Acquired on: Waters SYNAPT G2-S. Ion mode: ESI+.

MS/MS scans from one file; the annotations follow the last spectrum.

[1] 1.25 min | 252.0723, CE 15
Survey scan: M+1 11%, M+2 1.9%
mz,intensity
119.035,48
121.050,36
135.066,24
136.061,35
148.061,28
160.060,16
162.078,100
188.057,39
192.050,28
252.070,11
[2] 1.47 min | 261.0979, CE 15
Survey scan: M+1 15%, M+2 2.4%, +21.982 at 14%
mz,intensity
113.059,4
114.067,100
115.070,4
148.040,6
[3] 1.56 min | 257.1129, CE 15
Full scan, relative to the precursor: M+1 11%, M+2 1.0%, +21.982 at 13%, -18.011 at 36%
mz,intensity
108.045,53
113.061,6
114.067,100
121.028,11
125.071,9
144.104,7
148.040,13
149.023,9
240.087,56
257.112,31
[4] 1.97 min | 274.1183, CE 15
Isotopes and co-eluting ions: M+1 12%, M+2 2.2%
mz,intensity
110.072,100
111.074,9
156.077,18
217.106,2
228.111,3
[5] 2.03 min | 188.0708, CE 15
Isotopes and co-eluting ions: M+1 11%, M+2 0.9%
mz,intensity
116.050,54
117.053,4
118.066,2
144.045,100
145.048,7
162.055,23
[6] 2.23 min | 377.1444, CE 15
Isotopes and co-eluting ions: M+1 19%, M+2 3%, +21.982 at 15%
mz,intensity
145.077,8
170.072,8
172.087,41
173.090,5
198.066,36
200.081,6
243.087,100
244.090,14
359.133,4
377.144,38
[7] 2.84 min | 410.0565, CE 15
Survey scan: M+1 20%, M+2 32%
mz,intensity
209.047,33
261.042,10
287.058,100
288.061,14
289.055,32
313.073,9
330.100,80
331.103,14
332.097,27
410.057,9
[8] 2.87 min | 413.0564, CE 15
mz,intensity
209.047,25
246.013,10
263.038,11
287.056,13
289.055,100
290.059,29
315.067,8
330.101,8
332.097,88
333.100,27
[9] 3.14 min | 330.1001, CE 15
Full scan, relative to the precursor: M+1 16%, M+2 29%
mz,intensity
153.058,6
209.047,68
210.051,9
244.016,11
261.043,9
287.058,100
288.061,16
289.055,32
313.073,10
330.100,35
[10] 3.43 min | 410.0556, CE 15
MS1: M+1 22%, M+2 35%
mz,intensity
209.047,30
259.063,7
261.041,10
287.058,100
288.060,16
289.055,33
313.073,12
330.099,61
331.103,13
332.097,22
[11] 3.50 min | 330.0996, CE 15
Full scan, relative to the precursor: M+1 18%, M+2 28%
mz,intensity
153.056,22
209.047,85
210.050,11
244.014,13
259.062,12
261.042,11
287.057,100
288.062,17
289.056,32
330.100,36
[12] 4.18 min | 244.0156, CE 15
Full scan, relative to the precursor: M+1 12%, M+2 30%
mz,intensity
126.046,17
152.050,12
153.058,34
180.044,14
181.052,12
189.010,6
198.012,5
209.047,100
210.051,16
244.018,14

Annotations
1 (252.0723): Likely formula C9H9N5O4 ([M+H]+, ion C9H10N5O4+).
Peaks: 135.066: C6H7N4+ loss of C3H3NO4; 162.078: C7H8N5+ loss of C2H2O4; 188.057: C8H6N5O+ loss of CH2O2 + H2O; 192.050: C7H6N5O2+ loss of C2H4O2; 252.070: precursor
Chance of each structure for C9H9N5O4 [M+H]+: 2-(9H-purin-6-ylamino)butanedioic acid, O=C(O)CC(Nc1ncnc2[nH]cnc12)C(=O)O, p=32%; O=C(O)CC(N=c1ncnc2[nH][nH]cc1-2)C(=O)O (in silico), p=4%; not listed, p=64%
2 (261.0979): Ion formula probably C12H13N4O3+. (p = 0.68).
Peaks: 114.067: C4H8N3O+ loss of C8H5NO2; 148.040: C8H6NO2+ loss of C4H7N3O
3 (257.1129): Ion formula probably C11H17N2O5+. (p = 0.65).
Peaks: 108.045: C6H6NO+ loss of C5H11NO4; 113.061: C6H9O2+ loss of C5H8N2O3; 121.028: C7H5O2+ loss of C4H12N2O3; 125.071: C6H9N2O+ loss of C5H8O4; 148.040: C8H6NO2+ loss of C3H11NO3; 149.023: C8H5O3+ loss of C3H12N2O2; 240.087: C11H14NO5+ loss of NH3; 257.112: precursor
Chance of each structure for C11H16N2O5 [M+H]+: 1-(beta-Ribofuranosyl)-1,4-dihydronicotinamide, NC(=O)C1=CN(C2OC(CO)C(O)C2O)C=CC1, p=38%; O=C(NC1OC(CO)C(O)C1O)C1C=CC=NC1, p=5%; NC(=O)C1=CN(C2(O)COC(CO)C2O)C=CC1, p=4%; not listed, p=53%
4 (274.1183): Likely formula C14H15N3O3 ([M+H]+, ion C14H16N3O3+). (p = 0.97).
Peaks: 110.072: C5H8N3+ loss of C9H8O3; 156.077: C6H10N3O2+ loss of C8H6O
Chance of each structure for C14H15N3O3 [M+H]+: O=C(Cc1ccccc1)NC(Cc1cnc[nH]1)C(=O)O, p=49%; not listed, p=51%
5 (188.0708): Composition C11H10NO2+; not identified further. Class: Indoles and derivatives.
Peaks: 116.050: C8H6N+ loss of C3H4O2; 144.045: C9H6NO+ loss of C2H4O; 162.055: C9H8NO2+ loss of C2H2
6 (377.1444): Formula C17H20N4O6, ion [M+H]+. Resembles Riboflavin (Cc1cc2nc3c(O)nc(=O)nc-3n(CC(O)C(O)C(O)CO)c2cc1C) but not peak for peak; possibly an isomer.
Peaks: 172.087: C10H10N3+; 198.066: C11H8N3O+ loss of C6H13NO5; 200.081: C11H10N3O+ loss of C6H11NO5; 359.133: C17H19N4O5+ loss of H2O; 377.144: precursor
7 (410.0565): Likely formula C17H16ClN3O5S ([M+H]+, ion C17H17ClN3O5S+). Class: Benzoxazines. (p = 0.99).
Peaks: 261.042: C13H10ClN2O2+ loss of C4H7NO3S; 287.058: C15H12ClN2O2+ loss of C2H5NO3S; 313.073: C17H14ClN2O2+ loss of H3NO3S; 330.100: C17H17ClN3O2+ loss of SO3; 410.057: precursor
Chance of each structure for C17H16ClN3O5S [M+H]+: O=S(=O)(O)Oc1ccc2c(c1)N=C(N1CCNCC1)c1cc(Cl)ccc1O2 (in silico), p=9%; O=S(=O)(O)Oc1ccc2c(c1)Oc1ccc(Cl)cc1C(N1CCNCC1)=N2 (in silico), p=6%; not listed, p=85%
8 (413.0564): No confident match or formula.
9 (330.1001): Likely formula C17H16ClN3O2 ([M+H]+, ion C17H17ClN3O2+). (p = 1.00).
Peaks: 209.047: C10H10ClN2O+ loss of C7H7NO; 244.016: C13H7ClNO2+ loss of C4H10N2; 261.043: C13H10ClN2O2+ loss of C4H7N; 287.058: C15H12ClN2O2+ loss of C2H5N; 313.073: C17H14ClN2O2+ loss of NH3; 330.100: precursor
Chance of each structure for C17H16ClN3O2 [M+H]+: 8-Hydroxyamoxapine, Oc1ccc2c(c1)N=C(N1CCNCC1)c1cc(Cl)ccc1O2, p=16%; 7-Hydroxyamoxapine, Oc1ccc2c(c1)Oc1ccc(Cl)cc1C(N1CCNCC1)=N2, p=16%; not listed, p=68%
10 (410.0556): Likely formula C17H16ClN3O5S ([M+H]+, ion C17H17ClN3O5S+).
Peaks: 261.041: C13H10ClN2O2+ loss of C4H7NO3S; 287.058: C15H12ClN2O2+ loss of C2H5NO3S; 313.073: C17H14ClN2O2+ loss of H3NO3S; 330.099: C17H17ClN3O2+ loss of SO3
Chance of each structure for C17H16ClN3O5S [M+H]+: O=S(=O)(O)Oc1ccc2c(c1)N=C(N1CCNCC1)c1cc(Cl)ccc1O2 (in silico), p=9%; O=S(=O)(O)Oc1ccc2c(c1)Oc1ccc(Cl)cc1C(N1CCNCC1)=N2 (in silico), p=6%; not listed, p=85%
11 (330.0996): Likely formula C17H16ClN3O2 ([M+H]+, ion C17H17ClN3O2+). (p = 0.99).
Peaks: 209.047: C10H10ClN2O+ loss of C7H7NO; 244.014: C13H7ClNO2+ loss of C4H10N2; 259.062: C14H12ClN2O+ loss of C3H5NO; 261.042: C13H10ClN2O2+ loss of C4H7N; 287.057: C15H12ClN2O2+ loss of C2H5N; 330.100: precursor
Chance of each structure for C17H16ClN3O2 [M+H]+: 8-Hydroxyamoxapine, Oc1ccc2c(c1)N=C(N1CCNCC1)c1cc(Cl)ccc1O2, p=16%; 7-Hydroxyamoxapine, Oc1ccc2c(c1)Oc1ccc(Cl)cc1C(N1CCNCC1)=N2, p=16%; not listed, p=68%
12 (244.0156): Composition C13H7ClNO2+; not identified further. (p = 0.96).
Peaks: 152.050: C11H6N+ loss of C2HClO2; 189.010: C11H6ClO+ loss of C2HNO; 244.018: precursor
